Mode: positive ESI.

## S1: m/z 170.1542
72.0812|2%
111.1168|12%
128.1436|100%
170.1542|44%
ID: Likely formula C10H19NO ([M+H]+, ion C10H20NO+). Eluted at 898 s.
Peaks: 111.1168 C8H15+ (C2H5NO lost); 128.1436 C8H18N+ (C2H2O lost); 170.1542 C10H20NO+ precursor

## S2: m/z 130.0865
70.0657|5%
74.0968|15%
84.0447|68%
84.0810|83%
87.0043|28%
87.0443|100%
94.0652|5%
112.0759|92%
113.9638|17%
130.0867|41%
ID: Likely formula C6H11NO2 ([M+H]+, ion C6H12NO2+). Eluted at 867 s.
Peaks: 70.0657 C4H8N+ (C2H4O2 lost); 74.0968 C4H12N+ (C2O2 lost); 84.0447 C4H6NO+ (C2H6O lost); 84.0810 C5H10N+ (CH2O2 lost); 87.0443 C4H7O2+ (C2H5N lost); 94.0652 C6H8N+ (2 H2O lost); 112.0759 C6H10NO+ (H2O lost); 130.0867 C6H12NO2+ precursor

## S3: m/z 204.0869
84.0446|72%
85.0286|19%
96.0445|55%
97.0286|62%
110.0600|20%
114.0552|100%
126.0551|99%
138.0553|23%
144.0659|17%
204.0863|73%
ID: The ion is C8H14NO5+. Class: Organooxygen compounds. Eluted at 938 s.
Peaks: 84.0446 C4H6NO+; 85.0286 C4H5O2+; 96.0445 C5H6NO+; 97.0286 C5H5O2+; 110.0600 C6H8NO+ (C2H6O4 lost); 114.0552 C5H8NO2+ (C3H6O3 lost); 126.0551 C6H8NO2+ (C2H6O3 lost); 138.0553 C7H8NO2+ (CH6O3 lost); 144.0659 C6H10NO3+ (C2H4O2 lost); 204.0863 C8H14NO5+ precursor

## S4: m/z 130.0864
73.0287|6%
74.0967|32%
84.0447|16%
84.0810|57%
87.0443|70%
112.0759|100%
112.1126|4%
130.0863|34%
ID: Likely formula C6H11NO2 ([M+H]+, ion C6H12NO2+). Eluted at 914 s.
Peaks: 73.0287 C3H5O2+ (C3H7N lost); 74.0967 C4H12N+ (C2O2 lost); 84.0447 C4H6NO+ (C2H6O lost); 84.0810 C5H10N+ (CH2O2 lost); 87.0443 C4H7O2+ (C2H5N lost); 112.0759 C6H10NO+ (H2O lost); 130.0863 C6H12NO2+ precursor

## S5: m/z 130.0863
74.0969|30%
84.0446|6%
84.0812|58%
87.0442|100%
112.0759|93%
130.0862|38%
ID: Likely formula C6H11NO2 ([M+H]+, ion C6H12NO2+). Eluted at 905 s.
Peaks: 74.0969 C4H12N+ (C2O2 lost); 84.0446 C4H6NO+ (C2H6O lost); 84.0812 C5H10N+ (CH2O2 lost); 87.0442 C4H7O2+ (C2H5N lost); 112.0759 C6H10NO+ (H2O lost); 130.0862 C6H12NO2+ precursor

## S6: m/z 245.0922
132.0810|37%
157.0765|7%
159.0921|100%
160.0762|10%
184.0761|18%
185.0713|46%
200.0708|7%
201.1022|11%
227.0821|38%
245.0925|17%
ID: The ion is C13H13N2O3+. Eluted at 935 s.
Peaks: 132.0810 C9H10N+; 157.0765 C10H9N2+ (C3H4O3 lost); 159.0921 C10H11N2+ (C3H2O3 lost); 160.0762 C10H10NO+ (C3H3NO2 lost); 184.0761 C12H10NO+ (CH3NO2 lost); 185.0713 C11H9N2O+ (C2H4O2 lost); 200.0708 C12H10NO2+ (CH3NO lost); 201.1022 C12H13N2O+ (CO2 lost); 227.0821 C13H11N2O2+ (H2O lost); 245.0925 C13H13N2O3+ precursor

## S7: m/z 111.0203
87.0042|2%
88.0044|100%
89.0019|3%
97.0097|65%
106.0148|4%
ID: Unknown. Eluted at 930 s.

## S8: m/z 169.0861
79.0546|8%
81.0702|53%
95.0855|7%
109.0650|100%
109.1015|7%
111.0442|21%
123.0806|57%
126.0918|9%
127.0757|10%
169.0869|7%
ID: The ion is C9H13O3+. Eluted at 857 s.
Peaks: 79.0546 C6H7+ (C3H6O3 lost); 81.0702 C6H9+ (C3H4O3 lost); 95.0855 C7H11+ (C2H2O3 lost); 109.0650 C7H9O+ (C2H4O2 lost); 111.0442 C6H7O2+ (C3H6O lost); 123.0806 C8H11O+ (CH2O2 lost); 127.0757 C7H11O2+ (C2H2O lost); 169.0869 C9H13O3+ precursor
Ranked candidates for C9H12O3 [M+H]+: 3-methyl-2-(3-oxobutyl)-2H-furan-5-one, CC(=O)CCC1OC(=O)C=C1C (0.15); Epoxyoxophorone, CC1(C)CC(=O)C2OC2(C)C1=O (0.04); 2-(3-oxobutyl)cyclopentane-1,3-dione, CC(=O)CCC1C(=O)CCC1=O (0.03); CC(=O)CCC1=C(C)COC1=O (in silico) (0.03); not listed (0.75)

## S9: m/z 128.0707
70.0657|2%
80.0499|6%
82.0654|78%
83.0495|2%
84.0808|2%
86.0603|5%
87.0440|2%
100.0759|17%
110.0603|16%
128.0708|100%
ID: The ion is C6H10NO2+. Eluted at 856 s.
Peaks: 80.0499 C5H6N+ (CH4O2 lost); 82.0654 C5H8N+ (CH2O2 lost); 86.0603 C4H8NO+ (C2H2O lost); 100.0759 C5H10NO+ (CO lost); 110.0603 C6H8NO+ (H2O lost); 128.0708 C6H10NO2+ precursor

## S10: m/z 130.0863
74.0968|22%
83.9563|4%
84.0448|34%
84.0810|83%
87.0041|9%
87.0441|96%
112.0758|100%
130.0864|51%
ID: Likely formula C6H11NO2 ([M+H]+, ion C6H12NO2+). Eluted at 878 s.
Peaks: 74.0968 C4H12N+ (C2O2 lost); 84.0448 C4H6NO+ (C2H6O lost); 84.0810 C5H10N+ (CH2O2 lost); 87.0441 C4H7O2+ (C2H5N lost); 112.0758 C6H10NO+ (H2O lost); 130.0864 C6H12NO2+ precursor

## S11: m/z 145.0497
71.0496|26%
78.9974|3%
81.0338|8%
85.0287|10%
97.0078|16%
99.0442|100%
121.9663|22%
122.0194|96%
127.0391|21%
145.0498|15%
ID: The ion is C6H9O4+. Eluted at 941 s.
Peaks: 71.0496 C4H7O+ (C2H2O3 lost); 81.0338 C5H5O+ (CH2O2 + H2O lost); 85.0287 C4H5O2+ (C2H4O2 lost); 99.0442 C5H7O2+ (CH2O2 lost); 127.0391 C6H7O3+ (H2O lost); 145.0498 C6H9O4+ precursor

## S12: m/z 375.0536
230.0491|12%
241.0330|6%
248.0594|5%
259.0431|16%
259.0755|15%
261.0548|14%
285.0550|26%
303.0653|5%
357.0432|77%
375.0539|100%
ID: No annotation. Eluted at 937 s.

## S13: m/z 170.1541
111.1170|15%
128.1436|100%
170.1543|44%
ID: Likely formula C10H19NO ([M+H]+, ion C10H20NO+). Eluted at 925 s.
Peaks: 111.1170 C8H15+ (C2H5NO lost); 128.1436 C8H18N+ (C2H2O lost); 170.1543 C10H20NO+ precursor

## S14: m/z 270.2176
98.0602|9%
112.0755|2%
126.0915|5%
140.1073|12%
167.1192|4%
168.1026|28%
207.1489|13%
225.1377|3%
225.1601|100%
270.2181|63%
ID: Likely formula C14H27N3O2 ([M+H]+, ion C14H28N3O2+). Eluted at 926 s.
Peaks: 98.0602 C5H8NO+; 126.0915 C7H12NO+; 140.1073 C8H14NO+; 168.1026 C9H14NO2+; 207.1489 C12H19N2O+ (C2H9NO lost); 225.1601 C12H21N2O2+ (C2H7N lost); 270.2181 C14H28N3O2+ precursor

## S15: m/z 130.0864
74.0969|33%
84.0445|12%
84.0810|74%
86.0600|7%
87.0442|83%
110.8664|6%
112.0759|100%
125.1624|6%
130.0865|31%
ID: Likely formula C6H11NO2 ([M+H]+, ion C6H12NO2+). Eluted at 897 s.
Peaks: 74.0969 C4H12N+ (C2O2 lost); 84.0445 C4H6NO+ (C2H6O lost); 84.0810 C5H10N+ (CH2O2 lost); 86.0600 C4H8NO+ (C2H4O lost); 87.0442 C4H7O2+ (C2H5N lost); 112.0759 C6H10NO+ (H2O lost); 130.0865 C6H12NO2+ precursor
Ranked candidates for C6H11NO2 [M+H]+: 4-(ethenylamino)butanoic acid, C=CNCCCC(=O)O (0.11); not listed (0.89)

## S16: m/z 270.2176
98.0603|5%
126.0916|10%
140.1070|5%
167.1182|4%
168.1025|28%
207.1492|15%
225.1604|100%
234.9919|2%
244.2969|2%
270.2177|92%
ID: Likely formula C14H27N3O2 ([M+H]+, ion C14H28N3O2+). Eluted at 899 s.
Peaks: 98.0603 C5H8NO+; 126.0916 C7H12NO+; 140.1070 C8H14NO+; 167.1182 C9H15N2O+; 168.1025 C9H14NO2+; 207.1492 C12H19N2O+ (C2H9NO lost); 225.1604 C12H21N2O2+ (C2H7N lost); 270.2177 C14H28N3O2+ precursor

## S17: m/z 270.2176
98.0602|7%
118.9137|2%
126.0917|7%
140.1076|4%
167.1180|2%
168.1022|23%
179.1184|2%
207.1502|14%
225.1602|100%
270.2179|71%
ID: Likely formula C14H27N3O2 ([M+H]+, ion C14H28N3O2+). Eluted at 890 s.
Peaks: 98.0602 C5H8NO+; 126.0917 C7H12NO+; 168.1022 C9H14NO2+; 207.1502 C12H19N2O+ (C2H9NO lost); 225.1602 C12H21N2O2+ (C2H7N lost); 270.2179 C14H28N3O2+ precursor

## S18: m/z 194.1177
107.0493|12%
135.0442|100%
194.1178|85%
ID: The ion is C11H16NO2+. Eluted at 921 s.
Peaks: 107.0493 C7H7O+ (C4H9NO lost); 135.0442 C8H7O2+ (C3H9N lost); 194.1178 C11H16NO2+ precursor

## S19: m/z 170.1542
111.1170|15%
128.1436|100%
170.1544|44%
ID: Likely formula C10H19NO ([M+H]+, ion C10H20NO+). Eluted at 906 s.
Peaks: 111.1170 C8H15+ (C2H5NO lost); 128.1436 C8H18N+ (C2H2O lost); 170.1544 C10H20NO+ precursor

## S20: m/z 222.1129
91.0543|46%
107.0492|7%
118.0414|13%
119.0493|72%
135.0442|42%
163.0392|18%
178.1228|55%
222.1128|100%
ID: The ion is C12H16NO3+. Eluted at 932 s.
Peaks: 91.0543 C7H7+; 107.0492 C7H7O+; 118.0414 C8H6O+•; 119.0493 C8H7O+; 135.0442 C8H7O2+ (C4H9NO lost); 163.0392 C9H7O3+ (C3H9N lost); 178.1228 C11H16NO+ (CO2 lost); 222.1128 C12H16NO3+ precursor

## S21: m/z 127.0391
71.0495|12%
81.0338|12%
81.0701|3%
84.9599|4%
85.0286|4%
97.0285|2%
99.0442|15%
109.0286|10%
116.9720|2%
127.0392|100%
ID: The ion is C6H7O3+. Eluted at 933 s.
Peaks: 71.0495 C4H7O+ (C2O2 lost); 81.0338 C5H5O+ (CH2O2 lost); 85.0286 C4H5O2+ (C2H2O lost); 97.0285 C5H5O2+ (CH2O lost); 99.0442 C5H7O2+ (CO lost); 109.0286 C6H5O2+ (H2O lost); 127.0392 C6H7O3+ precursor

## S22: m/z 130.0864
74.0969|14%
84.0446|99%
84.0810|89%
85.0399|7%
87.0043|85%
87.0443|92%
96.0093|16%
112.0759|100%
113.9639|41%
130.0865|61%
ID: Likely formula C6H11NO2 ([M+H]+, ion C6H12NO2+). Eluted at 857 s.
Peaks: 74.0969 C4H12N+ (C2O2 lost); 84.0446 C4H6NO+ (C2H6O lost); 84.0810 C5H10N+ (CH2O2 lost); 87.0443 C4H7O2+ (C2H5N lost); 112.0759 C6H10NO+ (H2O lost); 130.0865 C6H12NO2+ precursor

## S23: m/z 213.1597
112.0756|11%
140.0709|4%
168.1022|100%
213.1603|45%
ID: Likely formula C11H20N2O2 ([M+H]+, ion C11H21N2O2+). Eluted at 881 s.
Peaks: 112.0756 C6H10NO+; 168.1022 C9H14NO2+ (C2H7N lost); 213.1603 C11H21N2O2+ precursor

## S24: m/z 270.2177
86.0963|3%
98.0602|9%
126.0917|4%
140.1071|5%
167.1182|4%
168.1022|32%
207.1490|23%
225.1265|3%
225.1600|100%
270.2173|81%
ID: Likely formula C14H27N3O2 ([M+H]+, ion C14H28N3O2+). Eluted at 882 s.
Peaks: 98.0602 C5H8NO+; 140.1071 C8H14NO+; 168.1022 C9H14NO2+; 207.1490 C12H19N2O+ (C2H9NO lost); 225.1600 C12H21N2O2+ (C2H7N lost); 270.2173 C14H28N3O2+ precursor

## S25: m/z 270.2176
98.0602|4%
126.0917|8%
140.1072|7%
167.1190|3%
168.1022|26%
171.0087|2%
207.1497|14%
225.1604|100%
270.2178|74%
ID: Likely formula C14H27N3O2 ([M+H]+, ion C14H28N3O2+). Eluted at 917 s.
Peaks: 98.0602 C5H8NO+; 126.0917 C7H12NO+; 140.1072 C8H14NO+; 168.1022 C9H14NO2+; 207.1497 C12H19N2O+ (C2H9NO lost); 225.1604 C12H21N2O2+ (C2H7N lost); 270.2178 C14H28N3O2+ precursor

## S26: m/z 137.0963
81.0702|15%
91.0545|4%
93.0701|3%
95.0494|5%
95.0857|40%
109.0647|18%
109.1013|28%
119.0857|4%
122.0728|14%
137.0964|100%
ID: The ion is C9H13O+. Eluted at 864 s.
Peaks: 81.0702 C6H9+ (C3H4O lost); 91.0545 C7H7+ (C2H6O lost); 93.0701 C7H9+ (C2H4O lost); 95.0494 C6H7O+ (C3H6 lost); 95.0857 C7H11+ (C2H2O lost); 109.0647 C7H9O+ (C2H4 lost); 109.1013 C8H13+ (CO lost); 119.0857 C9H11+ (H2O lost); 122.0728 C8H10O+•; 137.0964 C9H13O+ precursor

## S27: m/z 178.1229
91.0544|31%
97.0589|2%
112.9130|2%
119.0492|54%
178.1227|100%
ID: The ion is C11H16NO+. Eluted at 909 s.
Peaks: 91.0544 C7H7+ (C4H9NO lost); 119.0492 C8H7O+ (C3H9N lost); 178.1227 C11H16NO+ precursor

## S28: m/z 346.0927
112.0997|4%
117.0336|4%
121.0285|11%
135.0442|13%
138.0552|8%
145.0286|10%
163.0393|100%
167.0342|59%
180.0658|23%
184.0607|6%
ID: The ion is C17H16NO7+. Class: Carboxylic acids and derivatives. Eluted at 944 s.
Peaks: 121.0285 C7H5O2+; 135.0442 C8H7O2+; 138.0552 C7H8NO2+; 145.0286 C9H5O2+; 163.0393 C9H7O3+; 167.0342 C8H7O4+; 180.0658 C9H10NO3+; 184.0607 C8H10NO4+

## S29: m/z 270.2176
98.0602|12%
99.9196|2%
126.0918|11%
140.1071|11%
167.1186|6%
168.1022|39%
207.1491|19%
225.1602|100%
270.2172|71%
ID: Likely formula C14H27N3O2 ([M+H]+, ion C14H28N3O2+). Eluted at 872 s.
Peaks: 98.0602 C5H8NO+; 126.0918 C7H12NO+; 140.1071 C8H14NO+; 167.1186 C9H15N2O+; 168.1022 C9H14NO2+; 207.1491 C12H19N2O+ (C2H9NO lost); 225.1602 C12H21N2O2+ (C2H7N lost); 270.2172 C14H28N3O2+ precursor

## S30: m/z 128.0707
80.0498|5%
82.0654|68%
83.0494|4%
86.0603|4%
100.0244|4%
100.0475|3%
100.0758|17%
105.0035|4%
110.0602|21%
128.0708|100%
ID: The ion is C6H10NO2+. Eluted at 940 s.
Peaks: 80.0498 C5H6N+ (CH4O2 lost); 82.0654 C5H8N+ (CH2O2 lost); 83.0494 C5H7O+ (CH3NO lost); 86.0603 C4H8NO+ (C2H2O lost); 100.0758 C5H10NO+ (CO lost); 110.0602 C6H8NO+ (H2O lost); 128.0708 C6H10NO2+ precursor

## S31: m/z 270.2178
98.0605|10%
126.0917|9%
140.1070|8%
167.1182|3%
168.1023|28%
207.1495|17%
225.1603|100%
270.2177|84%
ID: Likely formula C14H27N3O2 ([M+H]+, ion C14H28N3O2+). Eluted at 862 s.
Peaks: 98.0605 C5H8NO+; 126.0917 C7H12NO+; 140.1070 C8H14NO+; 168.1023 C9H14NO2+; 207.1495 C12H19N2O+ (C2H9NO lost); 225.1603 C12H21N2O2+ (C2H7N lost); 270.2177 C14H28N3O2+ precursor

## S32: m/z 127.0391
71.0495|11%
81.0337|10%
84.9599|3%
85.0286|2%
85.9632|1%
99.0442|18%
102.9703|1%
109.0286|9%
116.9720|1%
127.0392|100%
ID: The ion is C6H7O3+. Eluted at 942 s.
Peaks: 71.0495 C4H7O+ (C2O2 lost); 81.0337 C5H5O+ (CH2O2 lost); 85.0286 C4H5O2+ (C2H2O lost); 99.0442 C5H7O2+ (CO lost); 109.0286 C6H5O2+ (H2O lost); 127.0392 C6H7O3+ precursor

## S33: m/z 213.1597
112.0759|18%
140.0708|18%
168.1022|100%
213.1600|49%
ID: Likely formula C11H20N2O2 ([M+H]+, ion C11H21N2O2+). Eluted at 889 s.
Peaks: 112.0759 C6H10NO+; 140.0708 C7H10NO2+ (C4H11N lost); 168.1022 C9H14NO2+ (C2H7N lost); 213.1600 C11H21N2O2+ precursor

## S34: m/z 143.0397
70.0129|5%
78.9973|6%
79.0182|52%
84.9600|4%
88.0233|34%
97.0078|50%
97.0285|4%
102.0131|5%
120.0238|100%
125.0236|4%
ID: No annotation. Eluted at 941 s.

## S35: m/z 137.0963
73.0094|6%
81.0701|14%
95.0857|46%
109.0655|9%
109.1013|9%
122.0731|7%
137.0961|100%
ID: The ion is C9H13O+. Eluted at 886 s.
Peaks: 81.0701 C6H9+ (C3H4O lost); 95.0857 C7H11+ (C2H2O lost); 109.0655 C7H9O+ (C2H4 lost); 109.1013 C8H13+ (CO lost); 122.0731 C8H10O+•; 137.0961 C9H13O+ precursor

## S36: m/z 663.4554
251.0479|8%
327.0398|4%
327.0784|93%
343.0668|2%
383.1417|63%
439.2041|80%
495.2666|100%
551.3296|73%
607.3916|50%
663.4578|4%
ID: Unknown. Eluted at 863 s.

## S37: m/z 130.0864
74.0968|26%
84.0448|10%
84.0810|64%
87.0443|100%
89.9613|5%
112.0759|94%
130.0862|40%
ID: Likely formula C6H11NO2 ([M+H]+, ion C6H12NO2+). Eluted at 887 s.
Peaks: 74.0968 C4H12N+ (C2O2 lost); 84.0448 C4H6NO+ (C2H6O lost); 84.0810 C5H10N+ (CH2O2 lost); 87.0443 C4H7O2+ (C2H5N lost); 112.0759 C6H10NO+ (H2O lost); 130.0862 C6H12NO2+ precursor

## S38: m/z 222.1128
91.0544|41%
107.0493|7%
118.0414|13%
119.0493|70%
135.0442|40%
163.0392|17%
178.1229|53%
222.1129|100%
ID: The ion is C12H16NO3+. Eluted at 942 s.
Peaks: 91.0544 C7H7+; 107.0493 C7H7O+; 118.0414 C8H6O+•; 119.0493 C8H7O+; 135.0442 C8H7O2+ (C4H9NO lost); 163.0392 C9H7O3+ (C3H9N lost); 178.1229 C11H16NO+ (CO2 lost); 222.1129 C12H16NO3+ precursor

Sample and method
Organism or sample type: Solanum lycopersicum
Instrument: Q Exactive
Preparation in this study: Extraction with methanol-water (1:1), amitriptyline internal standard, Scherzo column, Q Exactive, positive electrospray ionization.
Extract: methanol-water (1:1)
Method: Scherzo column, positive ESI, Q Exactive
Material: Endocarp
Project: Tomato Endophyte Positive Mode
